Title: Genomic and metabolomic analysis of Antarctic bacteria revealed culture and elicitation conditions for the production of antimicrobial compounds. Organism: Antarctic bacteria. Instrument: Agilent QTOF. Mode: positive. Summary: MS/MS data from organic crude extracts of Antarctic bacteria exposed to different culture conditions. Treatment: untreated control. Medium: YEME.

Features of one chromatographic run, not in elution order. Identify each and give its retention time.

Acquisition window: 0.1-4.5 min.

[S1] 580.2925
69.032:411[C4H5O+] 70.032:56 87.044:90[C4H7O2+] 97.063:73[C6H9O+] 115.073:143 155.069:420[C8H11O3+] 156.071:66 173.080:360[C8H13O4+] 181.096:57 183.102:104[C10H15O3+] 202.107:89[C9H16NO4+] 219.130:74 220.134:74[C13H18NO2+] 242.108:86 259.116:414[C12H19O6+] 269.136:80[C14H21O5+] 277.130:107 287.144:262[C21H19O+] 288.153:87 305.157:259[C14H25O7+] 345.152:310[C16H25O8+] 355.191:73 360.174:75 363.164:90[C16H27O9+] 373.186:218[C18H29O8+] 391.186:115 431.194:104 459.213:140 460.222:70 477.237:286 478.233:229 545.255:162[C26H41O12+ loss of H2O + NH3] 563.269:999[C26H43O13+ loss of NH3] 564.271:425 565.276:135 580.293:814[C26H46NO13+ precursor]
Annotation: The ion is C26H46NO13+. This ion alone may not settle the call. Observed at 2.0 min.

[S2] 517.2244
69.033:380[C4H5O+] 155.071:999[C8H11O3+] 156.072:133 241.106:201[C12H17O5+] 242.107:45 259.117:145[C12H19O6+] 327.144:90[C16H23O7+] 328.144:64 345.155:128[C16H25O8+] 431.189:105[C20H31O10+ loss of C4H6O2] 517.229:189[C24H37O12+ precursor]
Annotation: Likely formula C24H36O12 ([M+H]+, ion C24H37O12+). Observed at 2.2 min.
Candidates, with the chance of each: CC1CC(=O)OC(C)CC(=O)OC(C)CC(=O)OC(C)CC(=O)OC(C)CC(=O)OC(C)CC(=O)O1 as [M+H]+: 49% | CC(O)CC(=O)OC(C)CC(=O)OC(C)CC(=O)OC(C)CC(=O)OC(C)CC(=O)OC(C)CC(=O)O as [M+H-H2O]+: 13% | CCC1OC(=O)C(CC)OC(=O)C(CC)OC(=O)C(CC)OC(=O)C(CC)OC(=O)C(CC)OC1=O as [M+H]+: 3% | none of these: 35%

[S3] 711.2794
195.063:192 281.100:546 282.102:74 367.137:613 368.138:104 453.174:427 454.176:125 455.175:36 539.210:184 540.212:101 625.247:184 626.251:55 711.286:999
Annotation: The ion is C32H48NaO16+. Observed at 2.4 min.

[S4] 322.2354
57.070:44[C4H9+] 67.056:119[C5H7+] 71.083:87 81.069:103[C6H9+] 84.042:61 84.080:202[C5H10N+] 91.052:148[C7H7+] 96.047:73 96.081:110[C6H10N+] 98.095:130[C6H12N+] 109.066:287[C7H9O+] 124.071:84 125.055:42 125.098:119 126.089:432 151.063:44 152.070:290[C8H10NO2+] 153.074:44 168.102:445[C9H14NO2+] 170.107:54 176.070:59[C10H10NO2+] 197.151:109[C12H21O2+] 207.027:48 210.069:62 234.182:47 236.230:53 239.158:94 275.195:62 276.203:67 277.182:65 278.218:63 279.233:269[C18H31O2+ loss of HNCO] 280.227:65[C17H30NO2+ loss of C2H2O] 304.226:999[C19H30NO2+ loss of H2O] 305.225:438 322.237:406[C19H32NO3+ precursor]
Annotation: The ion is C19H32NO3+. Observed at 2.0 min.

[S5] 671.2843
123.041:53[C5H8NaO2+] 195.059:195 209.076:92[C9H14NaO4+] 213.071:291 223.094:158 281.098:999 282.094:87 282.112:57 299.106:372 309.131:316 310.132:119 313.120:75 315.113:61 367.135:284 368.150:53 385.147:489 386.148:103 387.168:55 395.167:205 396.167:125 397.174:77 413.186:79 453.168:96[C20H30NaO10+] 471.180:133 473.183:65 481.201:301 482.199:82 482.226:62 483.201:55 557.214:246[C24H38NaO13+] 558.221:132 567.247:170[C28H39O12+] 568.238:61 568.275:71 585.266:62 671.281:394[C30H48NaO15+ precursor]
Annotation: Likely formula C30H48O15 ([M+Na]+, ion C30H48NaO15+). Observed at 2.1 min.

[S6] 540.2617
69.032:999[C4H5O+] 70.035:45 80.946:54 86.090:76 87.042:425 88.047:55 143.069:443[C7H11O3+] 144.065:41 145.071:71 161.076:47 185.082:70[C9H13O4+] 211.093:95 256.156:52[C13H22NO4+] 390.671:46
Annotation: Likely formula C23H38O13 ([M+NH4]+, ion C23H42NO13+). This ion alone may not settle the call. Observed at 1.6 min.

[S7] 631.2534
69.036:199 115.071:179 155.065:82 183.056:175 185.083:233 195.057:711 196.063:76 213.069:278[C17H9+] 269.097:723 270.100:137 272.122:95 281.099:779 282.101:55 299.107:854 300.108:279 322.013:74 335.111:85 355.133:731[C15H24NaO8+] 355.150:598 355.237:52 356.141:301 367.142:100 385.142:460[C16H26NaO9+] 386.146:100 387.166:107[C18H27O9+] 423.175:111 430.112:85 441.170:999 442.184:293 471.189:324 472.195:235 473.031:53 527.212:316 528.211:106 573.088:121 631.250:612[C27H44NaO15+ precursor]
Annotation: Likely formula C27H44O15 ([M+Na]+, ion C27H44NaO15+). Class: Carboxylic acids and derivatives. Observed at 1.7 min.
Candidates for C27H44O15 [M+Na]+, with the chance of each: CC(O)CC(=O)OC(C)CC(=O)OC(C)CC(=O)OC(C)CC(=O)OC(C)CC(=O)OC(C)CC(=O)OCC(O)CO (in silico): 16% | CC(O)CC(=O)OC(C)CC(=O)OC(C)CC(=O)OCC(O)COC(=O)CC(C)OC(=O)CC(C)OC(=O)CC(C)O: 4% | none of these: 80%

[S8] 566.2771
69.034:999[C4H5O+] 70.038:48 83.049:175[C5H7O+] 87.046:50 101.060:43[C5H9O2+] 155.070:871[C8H11O3+] 156.071:43 169.085:228[C9H13O3+] 170.091:59 173.080:320[C8H13O4+] 187.094:44 191.090:81[C8H15O5+] 241.105:134[C12H17O5+] 255.123:67[C13H19O5+] 259.117:247[C12H19O6+] 260.118:49 273.131:113[C13H21O6+] 274.135:46 277.124:44[C19H17O2+] 291.145:69 345.152:57[C16H25O8+] 359.168:107[C17H27O8+] 377.173:51 377.193:49 445.208:48
Annotation: Likely formula C25H40O13 ([M+NH4]+, ion C25H44NO13+). Observed at 1.9 min.
Candidates for C25H40O13 [M+NH4]+, with the chance of each: COC(=O)CC(C)OC(=O)CC(C)OC(=O)CC(C)OC(=O)CC(C)OC(=O)CC(C)OC(=O)CC(C)O (in silico): 20% | none of these: 80%

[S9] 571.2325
109.026:68[C4H6NaO2+] 123.042:69[C5H8NaO2+] 195.062:711[C8H12NaO4+] 196.065:104 209.075:633 210.082:70 213.073:500[C8H14NaO5+] 214.075:71 227.087:109[C9H16NaO5+] 281.099:679 282.107:106 283.099:49[C10H19O9+] 295.115:999 296.117:163 299.108:430 300.114:47 313.129:133[C15H21O7+] 367.129:169 368.126:44 381.149:455[C17H26NaO8+] 382.163:94 385.146:325 386.147:103 399.156:166 400.161:44 467.197:195 471.179:111[C20H32NaO11+] 485.198:52 571.230:214[C25H40NaO13+ precursor]
Annotation: Likely formula C25H40O13 ([M+Na]+, ion C25H40NaO13+). Class: Carboxylic acids and derivatives. Observed at 1.9 min.
Candidates for C25H40O13 [M+Na]+, with the chance of each: COC(=O)CC(C)OC(=O)CC(C)OC(=O)CC(C)OC(=O)CC(C)OC(=O)CC(C)OC(=O)CC(C)O (in silico): 18% | CCC(O)C(=O)OC(CC)C(=O)OC(CC)C(=O)OC(CC)C(=O)OC(CC)C(=O)OC(CC)C(=O)OC: 4% | none of these: 78%

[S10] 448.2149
69.035:388 70.039:111 123.047:50 155.070:682[C8H11O3+] 156.074:92 157.074:50 173.084:69 241.106:231[C12H17O5+] 259.115:170[C12H19O6+] 261.118:47 327.146:93 345.154:197[C16H25O8+] 346.153:48 431.190:999[C20H31O10+ loss of NH3] 432.198:274 433.191:46 434.187:55 448.219:523[C20H34NO10+ precursor]
Annotation: Likely formula C20H30O10 ([M+NH4]+, ion C20H34NO10+). Observed at 2.2 min.
Candidates for C20H30O10 [M+NH4]+, with the chance of each: CC1CC(=O)OC(C)CC(=O)OC(C)CC(=O)OC(C)CC(=O)OC(C)CC(=O)O1: 51% | none of these: 49%

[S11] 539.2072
195.062:574[C8H12NaO4+] 196.066:52 281.100:999 282.103:94 367.137:410 368.139:101 453.168:101[C20H30NaO10+ loss of C4H6O2] 539.212:49[C24H36NaO12+ precursor]
Annotation: The ion is C24H36NaO12+. Observed at 2.2 min.

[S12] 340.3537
57.069:49[C4H9+] 88.079:9 102.091:14[C5H12NO+] 284.295:190[C18H38NO+ loss of C4H8] 285.293:57 340.357:999[C22H46NO+ precursor]
Annotation: Likely formula C22H45NO ([M+H]+, ion C22H46NO+). Observed at 3.3 min.

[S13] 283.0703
193.963:103 219.059:999[C10H13ClFO2+ loss of C2H2F2] 220.064:104 221.079:145[C10H12F3O2+ loss of C2H3Cl] 267.127:77
Annotation: Formula C12H14ClF3O2 ([M+H]+), rings plus double bonds: 4. No structure assigned. Observed at 0.4 min.

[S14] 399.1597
123.034:18 124.033:26 127.035:23[C4H8NaO3+] 144.081:30 195.057:90 196.063:30 209.076:115[C9H14NaO4+] 210.074:29 213.071:209[C8H14NaO5+] 214.069:36 215.044:21 227.086:121[C9H16NaO5+] 257.053:17 281.090:34 285.110:18 295.112:334[C13H20NaO6+] 296.127:19 299.108:134[C12H20NaO7+] 300.105:17 313.123:160[C13H22NaO7+ loss of C4H6O2] 314.138:24 355.130:17 382.226:29 399.160:999[C17H28NaO9+ precursor]
Annotation: Likely formula C17H28O9 ([M+Na]+, ion C17H28NaO9+). Observed at 1.6 min.
Candidates for C17H28O9 [M+Na]+, with the chance of each: COC(=O)CC(C)OC(=O)CC(C)OC(=O)CC(C)OC(=O)CC(C)O (in silico): 20% | none of these: 80%
